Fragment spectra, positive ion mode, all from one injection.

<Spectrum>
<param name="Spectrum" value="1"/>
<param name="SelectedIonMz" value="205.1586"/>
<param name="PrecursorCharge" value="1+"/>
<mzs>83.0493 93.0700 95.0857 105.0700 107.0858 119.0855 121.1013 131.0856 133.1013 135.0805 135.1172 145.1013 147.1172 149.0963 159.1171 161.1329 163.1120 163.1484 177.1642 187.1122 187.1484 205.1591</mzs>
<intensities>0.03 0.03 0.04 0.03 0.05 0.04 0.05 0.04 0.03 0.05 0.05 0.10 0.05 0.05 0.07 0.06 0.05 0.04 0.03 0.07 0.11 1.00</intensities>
<label>"C5H7O+" "C7H9+" "C7H11+" "C8H9+" "C8H11+ loss of C6H10O" "C9H11+ loss of C5H10O" "C9H13+ loss of C5H8O" "C10H11+ loss of C4H10O" "C10H13+ loss of C4H8O" "C9H11O+ loss of C5H10" "C10H15+ loss of C4H6O" "C11H13+ loss of C3H8O" "C11H15+ loss of C3H6O" "C10H13O+ loss of C4H8" "C12H15+ loss of C2H6O" "C12H17+ loss of C2H4O" "C11H15O+ loss of C3H6" "C12H19+ loss of C2H2O" "C13H21+ loss of CO" "" "C14H19+ loss of H2O" "C14H21O+ precursor"</label>
</Spectrum>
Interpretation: Composition C14H21O+; not identified further. (p = 1.00). Elutes at 17.8 min.

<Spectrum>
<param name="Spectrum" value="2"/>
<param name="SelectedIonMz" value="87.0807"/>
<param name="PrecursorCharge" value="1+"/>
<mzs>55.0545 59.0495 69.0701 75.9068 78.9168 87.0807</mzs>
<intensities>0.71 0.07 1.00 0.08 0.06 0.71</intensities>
<label>"C4H7+ loss of CH4O" "C3H7O+ loss of C2H4" "C5H9+ loss of H2O" "" "" "C5H11O+ precursor"</label>
</Spectrum>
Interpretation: C5H11O+; most likely C5H10O as [M+H]+. No structure assigned. Likely class: Organooxygen compounds. (p = 0.97). Elutes at 17.8 min.
Chance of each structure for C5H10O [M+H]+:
Pentanal, CCCCC=O, p=37%
Isovaleraldehyde, CC(C)CC=O, p=7%
2-methylbutanal, CCC(C)C=O, p=6%
2-methyl-3-buten-2-ol, C=CC(C)(C)O, p=5%
something else, p=45%

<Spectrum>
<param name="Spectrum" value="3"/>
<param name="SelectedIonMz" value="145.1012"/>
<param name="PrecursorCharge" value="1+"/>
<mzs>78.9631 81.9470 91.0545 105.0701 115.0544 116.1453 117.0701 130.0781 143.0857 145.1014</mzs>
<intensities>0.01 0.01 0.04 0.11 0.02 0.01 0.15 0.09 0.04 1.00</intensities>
<label>"" "" "C7H7+ loss of C4H6" "C8H9+ loss of C3H4" "C9H7+ loss of C2H6" "" "C9H9+ loss of C2H4" "C10H10+•" "" "C11H13+ precursor"</label>
</Spectrum>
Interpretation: Composition C11H13+; not identified further. (p = 1.00). Elutes at 17.8 min.

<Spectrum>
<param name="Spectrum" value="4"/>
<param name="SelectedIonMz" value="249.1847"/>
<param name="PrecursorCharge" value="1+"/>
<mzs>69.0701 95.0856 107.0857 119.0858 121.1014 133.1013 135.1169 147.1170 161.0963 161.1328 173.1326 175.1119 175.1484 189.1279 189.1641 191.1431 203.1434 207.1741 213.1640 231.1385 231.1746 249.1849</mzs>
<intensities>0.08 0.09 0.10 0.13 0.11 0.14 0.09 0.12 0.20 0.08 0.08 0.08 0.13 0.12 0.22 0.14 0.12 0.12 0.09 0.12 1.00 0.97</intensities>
<label>"C5H9+" "C7H11+" "C8H11+" "C9H11+" "C9H13+" "C10H13+" "C10H15+" "C11H15+" "C11H13O+ loss of C5H12O" "C12H17+ loss of C4H8O2" "C13H17+ loss of C3H8O2" "C12H15O+ loss of C4H10O" "C13H19+ loss of C3H6O2" "C13H17O+ loss of C3H8O" "C14H21+ loss of C2H4O2" "C13H19O+ loss of C3H6O" "C14H19O+ loss of C2H6O" "C14H23O+ loss of C2H2O" "C16H21+ loss of 2 H2O" "" "C16H23O+ loss of H2O" "C16H25O2+ precursor"</label>
</Spectrum>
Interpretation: C16H25O2+; most likely C16H24O2 as [M+H]+. No structure assigned. (p = 0.78). Elutes at 17.9 min.

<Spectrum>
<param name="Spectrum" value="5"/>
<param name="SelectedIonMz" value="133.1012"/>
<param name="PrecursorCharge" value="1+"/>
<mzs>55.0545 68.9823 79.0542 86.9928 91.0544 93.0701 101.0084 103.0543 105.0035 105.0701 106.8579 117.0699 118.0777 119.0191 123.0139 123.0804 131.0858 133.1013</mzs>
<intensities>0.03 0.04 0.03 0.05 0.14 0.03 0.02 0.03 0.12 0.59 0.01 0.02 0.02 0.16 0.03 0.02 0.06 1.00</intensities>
<label>"C4H7+ loss of C6H6" "" "C6H7+ loss of C4H6" "" "C7H7+ loss of C3H6" "C7H9+ loss of C3H4" "" "C8H7+ loss of C2H6" "" "C8H9+ loss of C2H4" "" "" "" "" "" "" "" "C10H13+ precursor"</label>
</Spectrum>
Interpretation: Composition C10H13+; not identified further. (p = 1.00). Elutes at 17.9 min.

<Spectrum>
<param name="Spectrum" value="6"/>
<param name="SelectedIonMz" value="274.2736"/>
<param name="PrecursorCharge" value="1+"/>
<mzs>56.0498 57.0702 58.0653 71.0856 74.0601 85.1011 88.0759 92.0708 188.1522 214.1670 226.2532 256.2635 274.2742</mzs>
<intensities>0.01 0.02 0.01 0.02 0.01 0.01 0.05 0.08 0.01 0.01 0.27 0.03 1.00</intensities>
<label>"" "C4H9+" "" "C5H11+" "" "" "C4H10NO+" "C3H10NO2+" "" "" "C15H32N+ loss of CH4O2" "C16H34NO+ loss of H2O" "C16H36NO2+ precursor"</label>
</Spectrum>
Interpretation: C16H36NO2+; most likely C16H35NO2 as [M+H]+. No structure assigned. (p = 0.84). Elutes at 18.0 min.
Chance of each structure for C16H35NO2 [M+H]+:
N-(2-hydroxyethyl)-N-methyltridecan-1-amine oxide, CCCCCCCCCCCCC[N+](C)([O-])CCO, p=15%
3-(tridecylamino)propane-1,2-diol, CCCCCCCCCCCCCNCC(O)CO, p=3%
something else, p=82%

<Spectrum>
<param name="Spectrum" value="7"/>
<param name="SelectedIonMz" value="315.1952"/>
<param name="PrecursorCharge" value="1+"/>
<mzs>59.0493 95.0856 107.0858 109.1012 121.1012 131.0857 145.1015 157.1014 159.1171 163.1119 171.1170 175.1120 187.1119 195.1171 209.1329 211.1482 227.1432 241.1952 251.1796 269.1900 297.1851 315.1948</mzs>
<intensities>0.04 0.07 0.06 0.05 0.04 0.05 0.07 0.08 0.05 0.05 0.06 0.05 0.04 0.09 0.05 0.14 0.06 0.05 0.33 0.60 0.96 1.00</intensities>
<label>"C3H7O+" "C7H11+" "C8H11+" "C8H13+" "C9H13+" "C10H11+" "C11H13+" "C12H13+" "C12H15+" "C11H15O+" "C13H15+" "C12H15O+" "C13H15O+" "C15H15+" "C16H17+" "C16H19+" "C16H19O+ loss of C4H8O2" "C18H25+ loss of C2H2O3" "C19H23+ loss of CH2O2 + H2O" "C19H25O+ loss of CH2O2" "C20H25O2+ loss of H2O" "C20H27O3+ precursor"</label>
</Spectrum>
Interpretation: Composition C20H27O3+; not identified further. Likely class: Prenol lipids. (p = 1.00). Elutes at 18.0 min.

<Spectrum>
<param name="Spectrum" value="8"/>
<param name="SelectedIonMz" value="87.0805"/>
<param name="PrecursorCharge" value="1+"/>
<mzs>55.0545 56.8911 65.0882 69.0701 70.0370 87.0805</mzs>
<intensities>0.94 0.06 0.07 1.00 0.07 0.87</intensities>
<label>"C4H7+ loss of CH4O" "" "" "C5H9+ loss of H2O" "" "C5H11O+ precursor"</label>
</Spectrum>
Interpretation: C5H11O+; most likely C5H10O as [M+H]+. No structure assigned. Likely class: Organooxygen compounds. (p = 0.97). Elutes at 18.1 min.
Chance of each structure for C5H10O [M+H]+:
Pentanal, CCCCC=O, p=37%
Isovaleraldehyde, CC(C)CC=O, p=7%
2-methylbutanal, CCC(C)C=O, p=6%
2-methyl-3-buten-2-ol, C=CC(C)(C)O, p=5%
something else, p=45%

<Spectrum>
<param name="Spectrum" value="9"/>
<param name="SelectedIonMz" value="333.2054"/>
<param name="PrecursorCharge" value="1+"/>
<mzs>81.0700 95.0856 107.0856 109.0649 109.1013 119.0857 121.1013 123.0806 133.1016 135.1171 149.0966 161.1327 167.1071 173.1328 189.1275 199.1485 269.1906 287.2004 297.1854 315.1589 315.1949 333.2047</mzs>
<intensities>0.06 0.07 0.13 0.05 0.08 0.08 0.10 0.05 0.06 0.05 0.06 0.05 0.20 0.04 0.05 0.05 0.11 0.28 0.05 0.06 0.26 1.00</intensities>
<label>"C6H9+" "C7H11+" "C8H11+" "C7H9O+" "C8H13+" "C9H11+" "C9H13+" "C8H11O+" "C10H13+" "C10H15+" "C10H13O+" "C12H17+" "C10H15O2+" "C13H17+" "C13H17O+" "C15H19+" "C19H25O+ loss of CH2O2 + H2O" "C19H27O2+ loss of CH2O2" "C20H25O2+ loss of 2 H2O" "" "C20H27O3+ loss of H2O" "C20H29O4+ precursor"</label>
</Spectrum>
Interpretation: Composition C20H29O4+; not identified further. (p = 0.99). Elutes at 18.1 min.

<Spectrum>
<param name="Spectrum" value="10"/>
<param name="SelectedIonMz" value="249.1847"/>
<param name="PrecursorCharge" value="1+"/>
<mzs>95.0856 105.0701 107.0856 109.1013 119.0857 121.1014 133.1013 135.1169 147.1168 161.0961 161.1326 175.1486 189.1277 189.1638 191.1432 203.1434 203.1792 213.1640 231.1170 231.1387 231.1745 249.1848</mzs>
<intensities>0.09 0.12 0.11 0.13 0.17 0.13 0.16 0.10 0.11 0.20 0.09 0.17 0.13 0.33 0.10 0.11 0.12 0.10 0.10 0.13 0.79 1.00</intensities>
<label>"C7H11+" "C8H9+" "C8H11+" "C8H13+" "C9H11+" "C9H13+" "C10H13+" "C10H15+" "C11H15+" "C11H13O+ loss of C5H12O" "C12H17+ loss of C4H8O2" "C13H19+ loss of C3H6O2" "C13H17O+ loss of C3H8O" "C14H21+ loss of C2H4O2" "C13H19O+ loss of C3H6O" "C14H19O+ loss of C2H6O" "C15H23+ loss of CH2O2" "C16H21+ loss of 2 H2O" "" "" "C16H23O+ loss of H2O" "C16H25O2+ precursor"</label>
</Spectrum>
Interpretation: C16H25O2+; most likely C16H24O2 as [M+H]+. No structure assigned. (p = 0.76). Elutes at 18.1 min.

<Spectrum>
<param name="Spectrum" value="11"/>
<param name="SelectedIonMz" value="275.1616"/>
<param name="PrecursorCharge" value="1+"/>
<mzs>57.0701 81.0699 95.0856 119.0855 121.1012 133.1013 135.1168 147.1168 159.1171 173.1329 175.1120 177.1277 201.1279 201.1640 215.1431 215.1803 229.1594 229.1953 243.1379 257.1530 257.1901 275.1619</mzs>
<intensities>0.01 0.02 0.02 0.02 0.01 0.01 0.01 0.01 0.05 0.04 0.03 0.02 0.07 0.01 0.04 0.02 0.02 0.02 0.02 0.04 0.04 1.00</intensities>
<label>"C4H9+" "C6H9+" "C7H11+" "C9H11+" "C9H13+" "C10H13+" "C10H15+" "C11H15+" "C12H15+" "C13H17+" "C12H15O+" "C12H17O+ loss of C3H7NaO2" "C14H17O+ loss of CH7NaO2" "C15H21+ loss of H3NaO3" "C15H19O+ loss of H5NaO2" "" "" "" "" "" "" "C15H24NaO3+ precursor"</label>
</Spectrum>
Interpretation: Composition C15H24NaO3+; not identified further. Another ion of the same compound would help confirm this. (p = 0.95). Elutes at 18.2 min.

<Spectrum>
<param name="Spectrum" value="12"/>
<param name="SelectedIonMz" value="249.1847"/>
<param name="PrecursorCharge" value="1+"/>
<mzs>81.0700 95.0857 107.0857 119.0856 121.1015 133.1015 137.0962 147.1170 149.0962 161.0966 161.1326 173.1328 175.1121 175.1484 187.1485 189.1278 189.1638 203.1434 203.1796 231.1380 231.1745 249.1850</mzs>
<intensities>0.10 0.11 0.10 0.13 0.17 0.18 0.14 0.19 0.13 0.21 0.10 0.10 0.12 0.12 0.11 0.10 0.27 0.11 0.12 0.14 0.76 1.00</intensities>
<label>"C6H9+" "C7H11+" "C8H11+" "C9H11+" "C9H13+" "C10H13+" "C9H13O+" "C11H15+" "C10H13O+" "C11H13O+ loss of C5H12O" "C12H17+ loss of C4H8O2" "C13H17+ loss of C3H8O2" "C12H15O+ loss of C4H10O" "C13H19+ loss of C3H6O2" "C14H19+ loss of C2H6O2" "C13H17O+ loss of C3H8O" "C14H21+ loss of C2H4O2" "C14H19O+ loss of C2H6O" "C15H23+ loss of CH2O2" "" "C16H23O+ loss of H2O" "C16H25O2+ precursor"</label>
</Spectrum>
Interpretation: C16H25O2+; most likely C16H24O2 as [M+H]+. No structure assigned. (p = 0.80). Elutes at 18.3 min.

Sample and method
Acquired on: Q Exactive HF
Sample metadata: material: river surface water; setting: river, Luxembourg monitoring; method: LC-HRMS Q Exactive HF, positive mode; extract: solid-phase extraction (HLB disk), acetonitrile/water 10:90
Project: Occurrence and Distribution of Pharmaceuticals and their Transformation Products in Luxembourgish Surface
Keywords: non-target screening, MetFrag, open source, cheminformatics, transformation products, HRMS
